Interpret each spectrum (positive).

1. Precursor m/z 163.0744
Medium	91.0513, 105.0136, 105.0696 [C8H9+ (C2H2O2 lost)], 109.0956
Strong	105.0344 [C7H5O+ (C3H6O lost)], 163.0745 [precursor]
Annotation: The ion is C10H11O2+. Possibly formed in the source. Confidence 1.00. RT = 2.1 min

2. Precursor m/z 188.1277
Weak	107.0837, 142.1679, 170.1982
Medium	86.0953 [C5H12N+], 99.0816 [C6H11O+ (C3H7NO2 lost)], 132.0941, 142.0824, 143.1294, 171.1228, 173.0655, 182.0212
Strong	118.0862 [C5H12NO2+ (C4H6O lost)], 142.1215 [C8H16NO+ (CH2O2 lost)], 170.1178 [C9H16NO2+ (H2O lost)], 188.1278 [precursor]
Annotation: Ion C9H18NO3+, likely [M+H]+ of C9H17NO3; structure open. Likely class: Carboxylic acids and derivatives. Confidence 0.92. RT = 2.7 min

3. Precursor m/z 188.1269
Medium	86.0964 [C5H12N+], 105.0254, 118.0603, 118.0939, 131.9863, 132.0785, 142.0940, 143.0792, 143.1303, 153.0948, 169.0705, 169.1150, 171.1085, 181.9168
Strong	132.1036 [C6H14NO2+ (C3H4O lost)], 142.1228 [C8H16NO+ (CH2O2 lost)], 170.1196 [C9H16NO2+ (H2O lost)], 188.1271 [precursor]
Annotation: Ion C9H18NO3+, likely [M+H]+ of C9H17NO3; structure open. Confidence 0.94. RT = 2.8 min

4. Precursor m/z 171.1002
Weak	126.0970
Medium	79.0530 [C6H7+ (C3H8O3 lost)], 93.0717 [C7H9+ (C2H6O3 lost)], 97.0303 [C5H5O2+ (C4H10O lost)], 98.1002, 110.1101, 135.0730, 135.1090, 143.1084 [C8H15O2+ (CO lost)], 153.0674
Strong	97.1022 [C7H13+ (C2H2O3 lost)], 107.0764, 125.0971 [C8H13O+ (CH2O2 lost)], 153.0904 [C9H13O2+ (H2O lost)]
Annotation: The ion is C9H15O3+. Confidence 1.00. RT = 3.1 min

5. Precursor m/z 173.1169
Weak	91.0506, 99.0675, 110.1060, 118.0714
Medium	81.1097, 89.0218 [C3H5O3+ (C6H12 lost)], 94.0699, 113.0548, 113.9685, 119.0790, 131.1015, 132.0060, 138.1035, 143.0584, 155.1083 [C9H15O2+ (H2O lost)], 156.1078
Strong	93.0687 [C7H9+ (C2H8O3 lost)], 95.0859 [C7H11+ (C2H6O3 lost)], 109.1017 [C8H13+ (CH2O2 + H2O lost)], 113.0956 [C7H13O+ (C2H4O2 lost)], 137.0954 [C9H13O+ (2 H2O lost)], 173.1139
Annotation: The ion is C9H17O3+. Confidence 1.00. RT = 3.6 min

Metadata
Sample origin: Homo sapiens
MS platform: maXis
Study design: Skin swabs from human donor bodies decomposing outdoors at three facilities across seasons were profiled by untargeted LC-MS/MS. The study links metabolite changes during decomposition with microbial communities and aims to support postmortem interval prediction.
Clinical group: deceased
Treatment: decomposition of donor body outdoors
Material: skin swab
Method: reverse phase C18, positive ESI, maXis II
Extract: 80% methanol
Title: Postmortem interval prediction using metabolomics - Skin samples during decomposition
